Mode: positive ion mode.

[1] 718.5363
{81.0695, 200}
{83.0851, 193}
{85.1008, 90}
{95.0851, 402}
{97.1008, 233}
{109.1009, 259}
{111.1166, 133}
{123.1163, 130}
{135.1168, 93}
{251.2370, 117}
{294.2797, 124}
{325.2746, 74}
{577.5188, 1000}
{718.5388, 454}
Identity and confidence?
phosphatidylethanolamine; PE 34:1; C39H76NO8P; [M+H]+. Retention 850 s.
Assigned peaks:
- m/z 81.0695 C6H9+
- m/z 83.0851 C6H11+
- m/z 85.1008 C6H13+
- m/z 95.0851 C7H11+
- m/z 97.1008 C7H13+
- m/z 109.1009 C8H13+
- m/z 111.1166 C8H15+
- m/z 123.1163 C9H15+
- m/z 135.1168 C10H15+
- m/z 251.2370 C17H31O+
- m/z 294.2797 C19H36NO+
- m/z 577.5188 C37H69O4+
- m/z 718.5388 precursor

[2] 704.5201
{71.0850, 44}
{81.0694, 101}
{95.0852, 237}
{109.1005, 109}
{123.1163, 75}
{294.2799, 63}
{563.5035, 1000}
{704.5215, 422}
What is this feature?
Level 3: PE 33:1 | C38H74NO8P | [M+H]+. Sum composition; the individual chains are not resolved. Retention 874 s.
Assigned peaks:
- m/z 71.0850 C5H11+
- m/z 81.0694 C6H9+
- m/z 95.0852 C7H11+
- m/z 109.1005 C8H13+
- m/z 123.1163 C9H15+
- m/z 563.5035 C36H67O4+
- m/z 704.5215 precursor

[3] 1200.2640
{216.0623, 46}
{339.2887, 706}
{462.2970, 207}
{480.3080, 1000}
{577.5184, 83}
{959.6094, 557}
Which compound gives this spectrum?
Not annotated. Retention 780 s.

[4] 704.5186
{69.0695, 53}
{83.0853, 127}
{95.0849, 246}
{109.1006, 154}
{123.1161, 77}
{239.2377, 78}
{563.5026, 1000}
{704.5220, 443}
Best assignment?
Fragments are those of a phosphatidylethanolamine. Mass fits PE 33:1, C38H74NO8P, as [M+H]+. Retention 829 s.
Assigned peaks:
- m/z 69.0695 C5H9+
- m/z 83.0853 C6H11+
- m/z 95.0849 C7H11+
- m/z 109.1006 C8H13+
- m/z 123.1161 C9H15+
- m/z 563.5026 C36H67O4+
- m/z 704.5220 precursor

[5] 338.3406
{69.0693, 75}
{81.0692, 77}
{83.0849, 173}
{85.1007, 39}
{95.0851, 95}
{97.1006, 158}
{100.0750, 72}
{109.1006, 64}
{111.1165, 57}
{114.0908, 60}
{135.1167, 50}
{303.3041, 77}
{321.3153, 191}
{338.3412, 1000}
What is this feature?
Tentative: FA 22:1 amide (C22H43NO, [M+H]+). Retention 1147 s.
Assigned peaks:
- m/z 69.0693 C5H9+
- m/z 81.0692 C6H9+
- m/z 83.0849 C6H11+
- m/z 85.1007 C6H13+
- m/z 95.0851 C7H11+
- m/z 97.1006 C7H13+
- m/z 100.0750 C5H10NO+
- m/z 109.1006 C8H13+
- m/z 111.1165 C8H15+
- m/z 114.0908 C6H12NO+
- m/z 135.1167 C10H15+
- m/z 303.3041 C22H39+ loss of H2O + NH3
- m/z 321.3153 C22H41O+ loss of NH3
- m/z 338.3412 precursor

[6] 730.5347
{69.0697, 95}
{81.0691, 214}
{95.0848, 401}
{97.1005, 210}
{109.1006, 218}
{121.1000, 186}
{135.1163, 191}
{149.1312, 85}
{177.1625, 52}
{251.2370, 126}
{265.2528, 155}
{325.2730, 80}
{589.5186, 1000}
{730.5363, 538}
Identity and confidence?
Level 3: PE 35:2 | C40H76NO8P | [M+H]+. Retention 933 s.
Assigned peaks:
- m/z 69.0697 C5H9+
- m/z 81.0691 C6H9+
- m/z 95.0848 C7H11+
- m/z 97.1005 C7H13+
- m/z 109.1006 C8H13+
- m/z 121.1000 C9H13+
- m/z 135.1163 C10H15+
- m/z 149.1312 C11H17+
- m/z 177.1625 C13H21+
- m/z 251.2370 C17H31O+
- m/z 265.2528 C18H33O+
- m/z 325.2730 C20H37O3+
- m/z 589.5186 C38H69O4+
- m/z 730.5363 precursor

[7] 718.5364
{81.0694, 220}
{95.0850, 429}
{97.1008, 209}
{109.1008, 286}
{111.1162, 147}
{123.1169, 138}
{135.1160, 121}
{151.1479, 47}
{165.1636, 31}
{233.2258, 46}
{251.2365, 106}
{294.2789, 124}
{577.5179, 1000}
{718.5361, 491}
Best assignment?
phosphatidylethanolamine; PE 34:1; C39H76NO8P; [M+H]+. Retention 802 s.
Assigned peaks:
- m/z 81.0694 C6H9+
- m/z 95.0850 C7H11+
- m/z 97.1008 C7H13+
- m/z 109.1008 C8H13+
- m/z 111.1162 C8H15+
- m/z 123.1169 C9H15+
- m/z 135.1160 C10H15+
- m/z 151.1479 C11H19+
- m/z 233.2258 C17H29+
- m/z 251.2365 C17H31O+
- m/z 294.2789 C19H36NO+
- m/z 577.5179 C37H69O4+
- m/z 718.5361 precursor

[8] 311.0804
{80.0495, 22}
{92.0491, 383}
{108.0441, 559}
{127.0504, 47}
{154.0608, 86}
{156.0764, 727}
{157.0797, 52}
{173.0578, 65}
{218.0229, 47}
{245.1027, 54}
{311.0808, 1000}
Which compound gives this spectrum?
Neutral formula C12H14N4O4S ([M+H]+); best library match Sulfadimethoxine, SMILES COc1cc(NS(=O)(=O)c2ccc(N)cc2)nc(OC)n1. Compound class: Benzenoids > Benzene and substituted derivatives. Retention 424 s.
Assigned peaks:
- m/z 80.0495 C5H6N+
- m/z 92.0491 C6H6N+ (*c1ccc(N)cc1)
- m/z 108.0441 C6H6NO+
- m/z 127.0504 C5H7N2O2+
- m/z 154.0608 C6H8N3O2+ (*Nc1cc(OC)nc(OC)n1)
- m/z 156.0764 C6H10N3O2+ (*Nc1cc(OC)nc(OC)n1)
- m/z 218.0229 C6H8N3O4S+ (*S(=O)(=O)Nc1cc(OC)nc(OC)n1)
- m/z 245.1027 C12H13N4O2+ loss of H2O2S
- m/z 311.0808 precursor

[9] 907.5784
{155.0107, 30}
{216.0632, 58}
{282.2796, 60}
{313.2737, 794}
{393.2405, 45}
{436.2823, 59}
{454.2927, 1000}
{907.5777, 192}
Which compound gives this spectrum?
Ion formula C42H89N2O14P2+; adduct and structure open. Likely class: Glycerophospholipids. Retention 762 s.
Assigned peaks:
- m/z 282.2796 C18H36NO+
- m/z 907.5777 precursor

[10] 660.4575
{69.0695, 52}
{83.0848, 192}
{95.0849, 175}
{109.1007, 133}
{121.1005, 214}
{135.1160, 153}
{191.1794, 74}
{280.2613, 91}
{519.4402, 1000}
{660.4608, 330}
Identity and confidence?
Lipid: PE 30:2 (C35H66NO8P, [M+H]+). Retention 1154 s.
Assigned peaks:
- m/z 69.0695 C5H9+
- m/z 83.0848 C6H11+
- m/z 95.0849 C7H11+
- m/z 109.1007 C8H13+
- m/z 121.1005 C9H13+
- m/z 135.1160 C10H15+
- m/z 191.1794 C14H23+
- m/z 280.2613 C18H34NO+
- m/z 519.4402 C33H59O4+
- m/z 660.4608 precursor

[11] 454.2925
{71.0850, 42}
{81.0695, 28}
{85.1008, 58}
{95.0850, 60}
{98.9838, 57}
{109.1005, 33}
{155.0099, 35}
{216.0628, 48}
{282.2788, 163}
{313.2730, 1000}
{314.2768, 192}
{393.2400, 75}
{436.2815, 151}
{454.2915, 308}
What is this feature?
Level 3: LPE 16:0 | C21H44NO7P | [M+H]+. The spectrum gives chain length, not branching or attachment site. Retention 760 s.
Assigned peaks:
- m/z 71.0850 C5H11+
- m/z 85.1008 C6H13+
- m/z 95.0850 C7H11+
- m/z 98.9838 H4O4P+
- m/z 216.0628 C5H15NO6P+
- m/z 282.2788 C18H36NO+
- m/z 313.2730 C19H37O3+
- m/z 393.2400 C19H38O6P+ loss of C2H7NO
- m/z 436.2815 C21H43NO6P+ loss of H2O
- m/z 454.2915 precursor

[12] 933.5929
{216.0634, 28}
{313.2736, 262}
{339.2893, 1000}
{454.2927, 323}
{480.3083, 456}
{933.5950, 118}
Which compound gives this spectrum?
Unassigned. Retention 763 s.

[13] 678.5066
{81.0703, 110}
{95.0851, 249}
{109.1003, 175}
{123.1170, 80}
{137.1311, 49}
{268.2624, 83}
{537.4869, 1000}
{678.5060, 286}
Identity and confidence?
Level 3: PE 31:0 | C36H72NO8P | [M+H]+. Sum composition; the individual chains are not resolved. Retention 1012 s.
Assigned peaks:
- m/z 81.0703 C6H9+
- m/z 95.0851 C7H11+
- m/z 109.1003 C8H13+
- m/z 123.1170 C9H15+
- m/z 137.1311 C10H17+
- m/z 268.2624 C17H34NO+
- m/z 537.4869 C34H65O4+
- m/z 678.5060 precursor

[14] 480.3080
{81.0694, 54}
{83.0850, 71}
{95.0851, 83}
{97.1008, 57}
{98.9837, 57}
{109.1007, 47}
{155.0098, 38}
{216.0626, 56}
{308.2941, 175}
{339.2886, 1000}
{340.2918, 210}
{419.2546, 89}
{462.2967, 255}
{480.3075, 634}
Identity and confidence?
[M+H]+ of LPE 18:1, C23H46NO7P (rule-based lipid annotation). Retention 783 s.
Assigned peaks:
- m/z 81.0694 C6H9+
- m/z 83.0850 C6H11+
- m/z 95.0851 C7H11+
- m/z 97.1008 C7H13+
- m/z 98.9837 H4O4P+
- m/z 109.1007 C8H13+
- m/z 216.0626 C5H15NO6P+
- m/z 308.2941 C20H38NO+
- m/z 339.2886 C21H39O3+
- m/z 419.2546 C21H40O6P+ loss of C2H7NO
- m/z 462.2967 C23H45NO6P+ loss of H2O
- m/z 480.3075 precursor

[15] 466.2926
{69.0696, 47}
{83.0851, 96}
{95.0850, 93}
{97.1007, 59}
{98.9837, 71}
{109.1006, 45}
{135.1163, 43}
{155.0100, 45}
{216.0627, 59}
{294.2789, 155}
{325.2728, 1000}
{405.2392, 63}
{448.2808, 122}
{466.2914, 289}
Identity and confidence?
LPE 17:1, C22H44NO7P, [M+H]+; lysophosphatidylethanolamine by its class-specific fragments. Retention 748 s.
Assigned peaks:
- m/z 69.0696 C5H9+
- m/z 83.0851 C6H11+
- m/z 95.0850 C7H11+
- m/z 97.1007 C7H13+
- m/z 98.9837 H4O4P+
- m/z 109.1006 C8H13+
- m/z 135.1163 C10H15+
- m/z 155.0100 C3H8O5P+
- m/z 216.0627 C5H15NO6P+
- m/z 294.2789 C19H36NO+
- m/z 325.2728 C20H37O3+
- m/z 405.2392 C20H38O6P+ loss of C2H7NO
- m/z 448.2808 C22H43NO6P+ loss of H2O
- m/z 466.2914 precursor

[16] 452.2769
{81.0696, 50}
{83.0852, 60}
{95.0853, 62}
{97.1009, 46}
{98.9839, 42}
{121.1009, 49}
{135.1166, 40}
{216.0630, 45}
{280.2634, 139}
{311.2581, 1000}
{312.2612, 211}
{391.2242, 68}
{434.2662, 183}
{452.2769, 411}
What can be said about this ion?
[M+H]+ of LPE 16:1, C21H42NO7P (rule-based lipid annotation). Double-bond position and branching are not determined. Retention 708 s.
Assigned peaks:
- m/z 81.0696 C6H9+
- m/z 83.0852 C6H11+
- m/z 95.0853 C7H11+
- m/z 97.1009 C7H13+
- m/z 98.9839 H4O4P+
- m/z 121.1009 C9H13+
- m/z 216.0630 C5H15NO6P+
- m/z 280.2634 C18H34NO+
- m/z 311.2581 C19H35O3+
- m/z 391.2242 C19H36O6P+ loss of C2H7NO
- m/z 434.2662 C21H41NO6P+ loss of H2O
- m/z 452.2769 precursor

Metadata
Source: Halomonas
Instrument: impact II
Study design: Bacteria isolated from Scleractinia corals were cultured on agar or in broth and extracted, either wet or lyophilized. Extracts were tested for activity against pathogenic Vibrio, relevant to Stony Coral Tissue Loss Disease. Media, solvent and LC-MS blanks are included.
This injection: strain: McH1-25; extract: Lyophilized; medium: broth
Title: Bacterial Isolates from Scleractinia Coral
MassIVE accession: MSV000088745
